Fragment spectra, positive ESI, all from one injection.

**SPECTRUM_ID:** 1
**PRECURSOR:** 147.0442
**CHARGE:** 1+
77.0381 (10) C6H5+ (loss of C3H2O2)
81.0672 (9)
89.0377 (37) C7H5+ (loss of C2H2O2)
91.0536 (105) C7H7+ (loss of C2O2)
101.0228 (10)
103.0334 (12)
111.0436 (11)
114.8466 (9)
117.0339 (28) C8H5O+ (loss of CH2O)
118.0365 (31)
118.0683 (9)
119.0485 (223) C8H7O+ (loss of CO)
120.0544 (18)
123.9593 (14)
131.0542 (9)
134.0372 (18)
147.0437 (1000) C9H7O2+ precursor
-> The ion is C9H7O2+. May be an in-source fragment. Confidence 0.99. tR 83 s.

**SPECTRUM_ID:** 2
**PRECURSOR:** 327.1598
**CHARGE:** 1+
105.0328 (117) C7H5O+
145.0508 (26)
165.0696 (45) C13H9+
173.0618 (21)
183.0826 (63)
185.0623 (49)
186.0677 (27)
199.0392 (36) C12H7O3+
201.0560 (31)
203.0310 (90)
211.0762 (71)
213.0557 (60)
217.0498 (50) C12H9O4+
225.0936 (71)
227.0703 (47) C14H11O3+
228.0732 (25)
229.0891 (73)
235.0590 (21)
239.0696 (144) C15H11O3+ (loss of C5H12O)
240.0726 (38)
241.0482 (144) C14H9O4+ (loss of C6H14)
243.0642 (73) C14H11O4+ (loss of C6H12)
243.0921 (25)
245.0821 (24)
253.0852 (47) C16H13O3+ (loss of C4H10O)
255.0663 (108)
255.1021 (29) C16H15O3+ (loss of C4H8O)
257.0775 (32)
259.0942 (68)
269.0815 (47) C16H13O4+ (loss of C4H10)
271.0975 (292) C16H15O4+ (loss of C4H8)
272.0983 (37)
285.1115 (193) C17H17O4+ (loss of C3H6)
297.1120 (200) C18H17O4+ (loss of C2H6)
298.1154 (60)
327.1599 (1000) C20H23O4+ precursor
-> C20H23O4+; most likely C20H22O4 as [M+H]+. No structure assigned. Confidence 0.95. tR 63 s.
Structure candidates for C20H22O4 [M+H]+, most likely first: Dentatin, C=CC(C)(C)c1c2c(c(OC)c3ccc(=O)oc13)C=CC(C)(C)O2 0.29; C=CC(C)(C)c1c(OC)c2c(c3ccc(=O)oc13)OC(C)(C)C=C2 0.17; something else 0.54

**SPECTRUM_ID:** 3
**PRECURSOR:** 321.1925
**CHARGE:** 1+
114.1024 (21) C5H12N3+
117.0331 (56) C8H5O+
128.1179 (92) C6H14N3+
129.1026 (30) C6H13N2O+
145.0283 (312) C9H5O2+
146.0311 (22)
149.0594 (38) C9H9O2+
177.0547 (1000) C10H9O3+
178.0576 (79)
247.1438 (40) C14H19N2O2+ (loss of C2H6N2O)
248.1296 (99)
265.1539 (28)
304.1651 (51) C16H22N3O3+ (loss of NH3)
321.1925 (954) C16H25N4O3+ precursor
-> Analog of Feruloyl agmatine (COc1cc(C=CC(=O)NCCCCN=C(N)N)ccc1O); mass difference +14.0157, +CH2. 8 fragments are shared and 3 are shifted. That gives C16H24N4O3 ([M+H]+). Suggests one more CH2 (methylated form or homolog). The link is tentative. tR 112 s.

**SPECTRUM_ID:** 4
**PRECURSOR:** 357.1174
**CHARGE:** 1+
117.0332 (56) C8H5O+
145.0286 (222) C9H5O2+
149.0581 (27)
177.0548 (1000) C10H9O3+
178.0583 (75)
195.0649 (31)
229.0832 (23)
243.0520 (27)
321.0966 (39)
339.1104 (69)
357.1167 (182) C16H21O9+ precursor
-> C16H21O9+; most likely C16H20O9 as [M+H]+. No structure assigned. Confidence 0.97. tR 113 s.
Structure candidates for C16H20O9 [M+H]+, most likely first: Feruloyl Hexoside, COc1cc(C=CC(=O)OC2OC(CO)C(O)C(O)C2O)ccc1O 0.20; HY-N2723, COc1cc(C=CC(=O)OCC2OC(O)C(O)C(O)C2O)ccc1O 0.08; something else 0.72

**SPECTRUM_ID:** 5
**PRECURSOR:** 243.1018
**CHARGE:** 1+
86.0958 (57)
115.0535 (39) C9H7+
117.0692 (28)
118.0700 (23)
128.0616 (26)
129.0698 (48) C10H9+
131.0492 (243) C9H7O+
132.0522 (40)
141.0691 (23)
145.0651 (52) C10H9O+ (loss of C5H6O2)
147.0446 (43) C9H7O2+ (loss of C6H8O)
153.0682 (23)
155.0840 (68)
159.0433 (116) C10H7O2+ (loss of C5H8O)
171.0435 (26)
173.0599 (135) C11H9O2+ (loss of C4H6O)
174.0620 (33)
175.0388 (103) C10H7O3+ (loss of C5H8)
177.0528 (71)
186.0693 (27)
187.0401 (166)
187.0745 (33) C12H11O2+ (loss of C3H4O)
189.0542 (808) C11H9O3+ (loss of C4H6)
190.0564 (66)
197.0597 (37) C13H9O2+ (loss of C2H6O)
201.0559 (205)
201.0922 (28)
202.0597 (45)
203.0730 (25)
210.0743 (29)
211.0808 (26)
212.0866 (30)
213.0524 (94)
215.0748 (36)
225.1033 (25)
243.1020 (1000) C15H15O3+ precursor
-> The ion is C15H15O3+. Confidence 1.00. tR 96 s.

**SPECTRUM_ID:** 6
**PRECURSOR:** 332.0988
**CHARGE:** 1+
77.0381 (36)
101.0249 (46)
105.0331 (1000) C7H5O+
106.0373 (68)
119.0348 (24)
121.0263 (38)
123.0446 (79) C7H7O2+
129.0168 (21)
147.0299 (95)
169.0485 (26)
193.0358 (40)
229.0919 (27)
251.0552 (34)
279.0499 (42) C13H11O7+ (loss of 2 H2O + NH3)
297.0603 (212) C13H13O8+ (loss of H2O + NH3)
298.0676 (27)
309.0696 (20)
-> C13H18NO9+; most likely C13H14O9 as [M+NH4]+. No structure assigned. Confidence 0.97. tR 70 s.
Structure candidates for C13H14O9 [M+NH4]+, most likely first: 2-benzoyloxy-3,4,5-trihydroxyhexanedioic acid, O=C(OC(C(=O)O)C(O)C(O)C(O)C(=O)O)c1ccccc1 0.50; O=C(OC(C(O)C(=O)O)C(O)C(O)C(=O)O)c1ccccc1 (in silico) 0.04; something else 0.46

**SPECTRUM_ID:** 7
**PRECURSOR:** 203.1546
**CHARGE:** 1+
117.0692 (39)
133.1021 (23)
143.0726 (40)
144.0810 (1000) C10H10N+ (loss of C3H9N)
145.0832 (102)
203.1551 (527) C13H19N2+ precursor
-> The ion is C13H19N2+. Likely class: Indoles and derivatives. Confidence 1.00. tR 94 s.
Structure candidates for C13H19N2 [M]+, most likely first: N,N,N-trimethyltryptamine, C[N+](C)(C)CCc1c[nH]c2ccccc12 0.30; something else 0.70

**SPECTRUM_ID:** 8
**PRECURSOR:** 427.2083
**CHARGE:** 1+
117.0323 (47)
145.0281 (208) C9H5O2+
149.0603 (25)
177.0550 (1000) C10H9O3+
178.0592 (87)
188.0693 (21)
248.1284 (39)
265.1528 (97)
266.1592 (26)
410.1840 (20)
425.1100 (38)
427.2080 (582) C20H31N2O8+ precursor
-> C20H31N2O8+; most likely C20H30N2O8 as [M+H]+. No structure assigned. Confidence 0.91. tR 76 s.
Structure candidates for C20H30N2O8 [M+H]+, most likely first: COc1cc(C=CC(=O)NCCCCNCC(=O)C(O)C(O)C(O)CO)ccc1O (in silico) 0.21; something else 0.79

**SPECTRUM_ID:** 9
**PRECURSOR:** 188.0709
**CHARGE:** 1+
76.9977 (43)
95.0851 (78)
111.1261 (39)
114.9748 (37)
115.0539 (30) C9H7+ (loss of C2H3NO2)
116.0618 (40)
117.0504 (26)
118.0640 (251) C8H8N+ (loss of C3H2O2)
118.9975 (51)
126.0915 (42)
127.0526 (43)
129.0686 (25)
130.0618 (36)
131.0489 (34) C9H7O+ (loss of C2H3NO)
131.0854 (45)
132.0523 (29)
141.0205 (33)
141.0533 (33)
143.0704 (32)
144.0419 (52)
144.0813 (75) C10H10N+ (loss of CO2)
145.0727 (40)
146.0606 (503) C9H8NO+ (loss of C2H2O)
147.0613 (80)
147.1681 (36)
153.0412 (68)
156.9783 (40)
157.0587 (42)
158.0655 (65)
166.9594 (30)
169.0852 (27)
170.0609 (36)
171.0320 (32)
171.0604 (39)
185.0665 (124)
188.0718 (1000) C11H10NO2+ precursor
-> The ion is C11H10NO2+. Confidence 1.00. tR 71 s.

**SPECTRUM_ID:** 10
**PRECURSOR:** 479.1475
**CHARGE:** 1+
137.0609 (43)
149.0598 (59) C9H9O2+
151.0385 (23)
159.1156 (21)
177.0556 (135)
229.0903 (25)
251.0688 (1000)
252.0721 (170)
269.0787 (118) C14H14NaO4+
270.0881 (50)
273.1173 (45)
297.1070 (28)
301.1075 (56) C17H17O5+
319.1150 (35)
320.1316 (25)
476.1534 (29)
-> The ion is C28H24NaO6+. Confidence 0.99. tR 102 s.

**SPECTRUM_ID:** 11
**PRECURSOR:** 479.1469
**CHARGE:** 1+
136.0626 (30)
230.0891 (22)
251.0684 (1000) C14H12NaO3+
252.0721 (181)
253.0755 (23)
269.0792 (233)
270.0809 (51)
-> The ion is C28H24NaO6+. Confidence 0.99. tR 63 s.

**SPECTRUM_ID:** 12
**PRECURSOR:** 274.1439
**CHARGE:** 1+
86.0959 (13)
115.0558 (23)
116.0618 (24)
129.0692 (12)
143.1212 (22)
144.0805 (208) C10H10N+
145.0848 (39)
146.0620 (13)
146.0959 (22)
160.0748 (17)
172.0749 (310) C11H10NO+
173.0790 (18)
174.0928 (16)
176.0700 (26) C10H10NO2+ (loss of C6H10O)
186.0574 (27)
187.0608 (20)
188.0715 (34)
189.0737 (14)
190.0829 (13)
198.0916 (23)
200.0708 (27) C12H10NO2+ (loss of C4H10O)
202.0863 (613) C12H12NO2+ (loss of C4H8O)
203.0907 (71)
213.0789 (24)
216.1011 (30) C13H14NO2+ (loss of C3H6O)
217.1049 (14)
224.1077 (94) C15H14NO+ (loss of CH6O2)
225.1120 (27)
226.0870 (191) C14H12NO2+ (loss of C2H8O)
227.0896 (32)
229.0917 (14)
241.1077 (16)
242.1066 (13)
256.1328 (465) C16H18NO2+ (loss of H2O)
257.1369 (34)
274.1440 (1000) C16H20NO3+ precursor
-> C16H20NO3+; most likely C16H19NO3 as [M+H]+. No structure assigned. Confidence 0.92. tR 100 s.
Structure candidates, most likely first: COc1c(CC2OC2(C)C)c(=O)n(C)c2ccccc12 as [M+H]+ 0.14; Edulinine, COc1c(CC(O)C(C)(C)O)c(=O)n(C)c2ccccc12 as [M+H-H2O]+ 0.11; Orijanone, COc1c(CC(=O)C(C)C)c(=O)n(C)c2ccccc12 as [M+H]+ 0.11; COc1c2c(nc3c(C)cccc13)OC(C(C)(C)O)C2 as [M+H]+ (in silico) 0.06; something else 0.58

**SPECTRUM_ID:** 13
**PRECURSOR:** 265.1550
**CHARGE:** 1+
89.1068 (56) C4H13N2+ (piece *NCCCCN)
117.0337 (55) C8H5O+
145.0290 (439) C9H5O2+
147.0405 (21)
149.0617 (65)
163.0399 (26)
173.0455 (24)
177.0552 (1000) C10H9O3+ feruloyl acylium
178.0593 (114)
179.0591 (30)
248.1286 (32) C14H18NO3+ (loss of NH3)
265.1538 (388) C14H21N2O3+ precursor
-> Neutral formula C14H20N2O3 ([M+H]+); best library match Feruloylputrescine, SMILES COc1cc(C=CC(=O)NCCCCN)ccc1O. tR 68 s.

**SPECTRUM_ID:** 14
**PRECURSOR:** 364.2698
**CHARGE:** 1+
214.1429 (20)
292.2230 (24)
310.2401 (33)
326.2320 (44)
328.2490 (92) C18H34NO4+ (loss of 2 H2O)
329.2521 (27)
344.2449 (38)
345.2438 (20)
346.2600 (1000) C18H36NO5+ (loss of H2O)
347.2638 (159)
364.2699 (123) C18H38NO6+ precursor
-> C18H38NO6+; most likely C18H37NO6 as [M+H]+. No structure assigned. Confidence 0.98. tR 96 s.
Structure candidates for C18H37NO6 [M+H]+, most likely first: OCCCC(O)CCCCCCCCC(O)C1NC(CO)C(O)C1O 0.11; OCCCC(O)C(O)CCCCCCCCC1NC(CO)C(O)C1O 0.04; OCCCCC(O)CCCCCCCC(O)C1NC(CO)C(O)C1O (in silico) 0.04; something else 0.81

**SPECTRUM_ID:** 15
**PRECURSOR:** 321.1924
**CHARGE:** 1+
114.1022 (13) C5H12N3+
117.0327 (28) C8H5O+
128.1180 (53) C6H14N3+
129.1028 (19) C6H13N2O+
145.0286 (161) C9H5O2+
146.0315 (17)
149.0595 (22) C9H9O2+
177.0545 (580) C10H9O3+
178.0582 (40)
247.1449 (26) C14H19N2O2+ (loss of C2H6N2O)
248.1281 (48) C14H18NO3+ (loss of C2H7N3)
265.1547 (23)
281.0804 (17)
290.1520 (16)
304.1659 (44) C16H22N3O3+ (loss of NH3)
321.1930 (1000) C16H25N4O3+ precursor
-> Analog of Feruloyl agmatine (COc1cc(C=CC(=O)NCCCCN=C(N)N)ccc1O); mass difference +14.0157, +CH2. (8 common, 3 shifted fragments) Formula C16H24N4O3, [M+H]+. Most simply one more CH2 (methylated form or homolog), position undetermined. The scaffold is a hypothesis. tR 106 s.

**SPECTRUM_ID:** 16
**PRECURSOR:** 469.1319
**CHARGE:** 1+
85.0286 (7) C4H5O2+
114.0306 (6)
116.0727 (7)
151.0736 (8) C7H12NaO2+
153.0193 (8)
163.0596 (9) C6H11O5+
167.0336 (8) C8H7O4+
171.1008 (11) C9H15O3+
175.0360 (18) C8H8NaO3+
177.0529 (7) C8H10NaO3+
189.0544 (12) C11H9O3+
194.0721 (7)
201.1136 (7)
207.0622 (12) C9H12NaO4+
213.0522 (8) C11H10NaO3+
229.0856 (73) C14H13O3+
230.0917 (10)
243.0991 (32) C13H16NaO3+
245.1181 (35) C15H17O3+
254.1014 (7)
256.1155 (10)
259.0702 (8)
271.1263 (7)
287.0734 (37) C10H16NaO8+
308.1080 (9)
317.0849 (123)
318.0887 (19)
318.1142 (9)
337.0933 (12)
358.0315 (7)
405.1562 (10)
427.1747 (11)
429.1802 (11)
465.6907 (7)
467.1506 (110)
469.1318 (1000) C19H26NaO12+ precursor
-> C19H26NaO12+; most likely C19H26O12 as [M+Na]+. No structure assigned. Confidence 0.96. tR 113 s.
Structure candidates for C19H26O12 [M+Na]+, most likely first: COC(=O)c1ccc(OC2OC(CO)C(O)C(O)C2OC2OCC(O)(CO)C2O)cc1 0.07; Gaultherin, COC(=O)c1ccccc1OC1OC(COC2OCC(O)C(O)C2O)C(O)C(O)C1O 0.05; Bungeiside D, CC(=O)c1ccc(OC2OC(COC3OCC(O)C(O)C3O)C(O)C(O)C2O)cc1O 0.03; something else 0.85

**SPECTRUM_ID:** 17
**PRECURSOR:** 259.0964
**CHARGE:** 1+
105.0327 (8) C7H5O+
117.0691 (5)
161.0597 (18) C10H9O2+ (loss of C5H6O2)
173.0592 (15) C11H9O2+ (loss of C4H6O2)
174.0300 (6)
177.0562 (10)
189.0559 (45)
193.0477 (7)
199.0755 (6)
201.0549 (40) C12H9O3+ (loss of C3H6O)
202.0275 (14)
202.0617 (12)
202.0897 (7)
203.0322 (17)
203.0704 (9) C12H11O3+ (loss of C3H4O)
205.0488 (53) C11H9O4+ (loss of C4H6)
213.0549 (19) C13H9O3+ (loss of C2H6O)
215.0315 (12)
215.0710 (7)
217.0491 (39) C12H9O4+ (loss of C3H6)
217.0862 (15) C13H13O3+ (loss of C2H2O)
226.0606 (5)
227.0712 (67) C14H11O3+ (loss of CH4O)
228.0751 (15)
229.0495 (182) C13H9O4+ (loss of C2H6)
229.0860 (19) C14H13O3+ (loss of CH2O)
230.0532 (24)
231.0636 (8)
231.1018 (6)
241.0847 (8) C15H13O3+ (loss of H2O)
243.0643 (19) C14H11O4+ (loss of CH4)
243.1032 (30)
244.0720 (34) C14H12O4+•
259.0966 (1000) C15H15O4+ precursor
-> The ion is C15H15O4+. Confidence 1.00. tR 63 s.

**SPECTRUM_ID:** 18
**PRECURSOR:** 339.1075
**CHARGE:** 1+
81.0340 (26)
105.0307 (36)
119.0483 (102) C8H7O+
120.0520 (21)
130.0675 (23)
131.0474 (34)
137.0578 (23)
145.0282 (177) C9H5O2+
147.0433 (1000) C9H7O2+
148.0504 (34)
149.0603 (31)
165.0542 (27)
177.0539 (454) C10H9O3+
178.0587 (73)
195.0670 (25)
216.0371 (40)
217.0264 (25)
252.9822 (23)
321.0951 (40) C16H17O7+ (loss of H2O)
337.0567 (25)
339.1098 (99) C16H19O8+ precursor
-> The ion is C16H19O8+. Confidence 1.00. tR 105 s.

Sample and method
Species: Citrus sinensis
Mass spectrometer: maXis 4G
Preparation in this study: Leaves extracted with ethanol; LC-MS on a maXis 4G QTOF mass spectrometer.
Material: leaf
Extract: ethanol
Method: maXis 4G LC-MS
Project: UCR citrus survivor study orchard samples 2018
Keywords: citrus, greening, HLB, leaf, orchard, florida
